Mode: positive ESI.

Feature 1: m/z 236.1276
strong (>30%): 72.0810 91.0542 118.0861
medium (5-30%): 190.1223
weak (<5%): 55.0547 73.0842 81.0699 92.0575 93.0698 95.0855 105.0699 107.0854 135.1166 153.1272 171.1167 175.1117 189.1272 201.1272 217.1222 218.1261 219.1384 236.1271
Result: [M+H]+ of C13H17NO3; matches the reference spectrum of CC(C)C(NC(=O)Cc1ccccc1)C(=O)O. Isomers are not excluded. Eluted at 217 s.
Peaks:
- 55.0547 = C4H7+
- 72.0810 = C4H10N+ valine immonium
- 91.0542 = C7H7+ benzyl/tropylium
- 118.0861 = C5H12NO2+ (piece *NC(C(=O)O)C(C)C)
- 190.1223 = C12H16NO+ loss of CH2O2
- 236.1271 = C13H18NO3+ (precursor)

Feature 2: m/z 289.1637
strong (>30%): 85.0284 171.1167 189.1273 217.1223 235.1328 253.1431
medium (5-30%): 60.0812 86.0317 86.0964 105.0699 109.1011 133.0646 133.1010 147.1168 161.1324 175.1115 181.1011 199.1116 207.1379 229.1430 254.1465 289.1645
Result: Best ion formula, uncertain: C14H25O6+. Confidence 0.59. Eluted at 217 s.
Peaks:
- 85.0284 = C4H5O2+
- 105.0699 = C8H9+
- 109.1011 = C8H13+
- 133.0646 = C9H9O+
- 133.1010 = C10H13+
- 147.1168 = C11H15+
- 161.1324 = C12H17+
- 171.1167 = C13H15+
- 175.1115 = C12H15O+
- 189.1273 = C13H17O+
- 199.1116 = C14H15O+ loss of H10O5
- 207.1379 = C13H19O2+ loss of CH6O4
- 217.1223 = C14H17O2+ loss of H8O4
- 229.1430 = C12H21O4+ loss of C2H4O2
- 235.1328 = C14H19O3+ loss of 3 H2O
- 253.1431 = C14H21O4+ loss of 2 H2O
- 289.1645 = C14H25O6+ (precursor)

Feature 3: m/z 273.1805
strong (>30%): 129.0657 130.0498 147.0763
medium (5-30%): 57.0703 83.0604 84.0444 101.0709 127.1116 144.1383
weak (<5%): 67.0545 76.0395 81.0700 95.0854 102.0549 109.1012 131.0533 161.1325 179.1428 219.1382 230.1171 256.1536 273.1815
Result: C13H24N2O4, [M+H]+, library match (level 2). SMILES CCCCCCCC(=O)NC(CCC(N)=O)C(=O)O. Eluted at 218 s.
Peaks:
- 57.0703 = C4H9+ (piece *CCCC)
- 67.0545 = C5H7+
- 83.0604 = C4H7N2+
- 84.0444 = C4H6NO+
- 101.0709 = C4H9N2O+
- 102.0549 = C4H8NO2+
- 109.1012 = C8H13+
- 127.1116 = C8H15O+ (piece *C(=O)CCCCCCC)
- 129.0657 = C5H9N2O2+
- 130.0498 = C5H8NO3+ (piece *C(CCC(N)=O)C(=O)O)
- 144.1383 = C8H18NO+ (piece *NC(=O)CCCCCCC)
- 147.0763 = C5H11N2O3+ (piece *NC(CCC(N)=O)C(=O)O)
- 256.1536 = C13H22NO4+ loss of NH3
- 273.1815 = C13H25N2O4+ (precursor)

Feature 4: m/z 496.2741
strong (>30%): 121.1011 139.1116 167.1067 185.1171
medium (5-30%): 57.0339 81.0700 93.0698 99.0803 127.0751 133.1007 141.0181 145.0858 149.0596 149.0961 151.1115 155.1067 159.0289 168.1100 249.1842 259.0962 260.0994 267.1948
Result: Likely formula C22H38O11 ([M+NH4]+, ion C22H42NO11+). Confidence 0.98. Eluted at 219 s.
Peaks:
- 57.0339 = C3H5O+
- 81.0700 = C6H9+
- 93.0698 = C7H9+
- 99.0803 = C6H11O+
- 121.1011 = C9H13+
- 127.0751 = C7H11O2+
- 133.1007 = C10H13+
- 139.1116 = C9H15O+
- 141.0181 = C6H5O4+
- 145.0858 = C7H13O3+
- 149.0596 = C9H9O2+
- 149.0961 = C10H13O+
- 151.1115 = C10H15O+
- 155.1067 = C9H15O2+
- 159.0289 = C6H7O5+
- 167.1067 = C10H15O2+
- 185.1171 = C10H17O3+
- 249.1842 = C16H25O2+
- 259.0962 = C15H15O4+
- 267.1948 = C16H27O3+

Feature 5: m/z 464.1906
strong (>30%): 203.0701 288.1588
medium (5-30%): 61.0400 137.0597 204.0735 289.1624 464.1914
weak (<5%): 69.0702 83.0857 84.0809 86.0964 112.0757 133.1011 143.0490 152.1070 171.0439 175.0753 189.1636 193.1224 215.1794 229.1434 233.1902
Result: Likely formula C23H29NO9 ([M+H]+, ion C23H30NO9+). Confidence 0.97. Eluted at 220 s.
Peaks:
- 86.0964 = C5H12N+
- 112.0757 = C6H10NO+
- 137.0597 = C8H9O2+
- 152.1070 = C9H14NO+
- 193.1224 = C12H17O2+
- 203.0701 = C12H11O3+
- 288.1588 = C17H22NO3+
- 464.1914 = C23H30NO9+ (precursor)
Candidates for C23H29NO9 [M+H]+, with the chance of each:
- COc1cc(C=CC=CC(=O)N2CCCCC2)ccc1OC1OC(C(=O)O)C(O)C(O)C1O (in silico) (21%)
- COc1ccc(C=CC=CC(=O)N2CCCCC2)cc1OC1OC(C(=O)O)C(O)C(O)C1O (in silico) (3%)
- none of these (76%)

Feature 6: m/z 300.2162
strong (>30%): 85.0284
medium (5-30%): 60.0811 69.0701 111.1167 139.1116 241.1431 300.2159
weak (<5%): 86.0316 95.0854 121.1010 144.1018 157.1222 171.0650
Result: acylcarnitine; CAR 9:1; C16H29NO4; [M+H]+. Double-bond position and branching are not determined. Eluted at 220 s.
Peaks:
- 60.0811 = C3H10N+
- 69.0701 = C5H9+
- 85.0284 = C4H5O2+
- 111.1167 = C8H15+
- 139.1116 = C9H15O+
- 241.1431 = C13H21O4+ loss of C3H9N
- 300.2159 = C16H30NO4+ (precursor)

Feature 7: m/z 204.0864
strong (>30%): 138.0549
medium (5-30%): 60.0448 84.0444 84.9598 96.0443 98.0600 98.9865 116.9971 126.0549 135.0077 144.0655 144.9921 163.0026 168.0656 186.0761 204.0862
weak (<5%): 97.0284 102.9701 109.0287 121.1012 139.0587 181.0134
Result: The ion is C8H14NO5+. Confidence 1.00. Eluted at 222 s.
Peaks:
- 60.0448 = C2H6NO+
- 84.0444 = C4H6NO+
- 96.0443 = C5H6NO+
- 97.0284 = C5H5O2+
- 98.0600 = C5H8NO+
- 126.0549 = C6H8NO2+ loss of C2H6O3
- 138.0549 = C7H8NO2+ loss of CH6O3
- 144.0655 = C6H10NO3+ loss of C2H4O2
- 168.0656 = C8H10NO3+ loss of 2 H2O
- 186.0761 = C8H12NO4+ loss of H2O
- 204.0862 = C8H14NO5+ (precursor)

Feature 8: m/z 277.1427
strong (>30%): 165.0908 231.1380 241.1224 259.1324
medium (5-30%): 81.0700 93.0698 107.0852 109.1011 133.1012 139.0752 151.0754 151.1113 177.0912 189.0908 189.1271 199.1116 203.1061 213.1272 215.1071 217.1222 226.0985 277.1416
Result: The ion is C16H21O4+. Confidence 0.99. Eluted at 222 s.
Peaks:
- 81.0700 = C6H9+
- 93.0698 = C7H9+
- 107.0852 = C8H11+
- 109.1011 = C8H13+
- 133.1012 = C10H13+
- 139.0752 = C8H11O2+
- 151.0754 = C9H11O2+
- 151.1113 = C10H15O+
- 165.0908 = C10H13O2+
- 177.0912 = C11H13O2+
- 189.0908 = C12H13O2+ loss of C4H8O2
- 189.1271 = C13H17O+ loss of C3H4O3
- 199.1116 = C14H15O+ loss of C2H6O3
- 203.1061 = C13H15O2+ loss of C3H6O2
- 213.1272 = C15H17O+ loss of CH2O2 + H2O
- 215.1071 = C14H15O2+ loss of C2H6O2
- 217.1222 = C14H17O2+ loss of C2H4O2
- 231.1380 = C15H19O2+ loss of CH2O2
- 241.1224 = C16H17O2+ loss of 2 H2O
- 259.1324 = C16H19O3+ loss of H2O
- 277.1416 = C16H21O4+ (precursor)
Candidates, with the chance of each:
- CC1=C(C)C(=O)C(CCC2(C)CCC(=O)O2)=C(C)C1=O as [M+H]+ (11%)
- CC(=CCC1=C(C)C(=O)C(C)=C(C)C1=O)CCC(=O)O as [M+H]+ (7%)
- Tocopheronic acid, CC1=C(C)C(=O)C(CCC(C)(O)CCC(=O)O)=C(C)C1=O as [M+H-H2O]+ (6%)
- none of these (76%)

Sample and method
Sample origin: Homo sapiens
Mass spectrometer: Q Exactive
This injection: method: C18 RP-UHPLC, positive mode, Q Exactive; material: urine
Project: IIN - Seed Urine Data
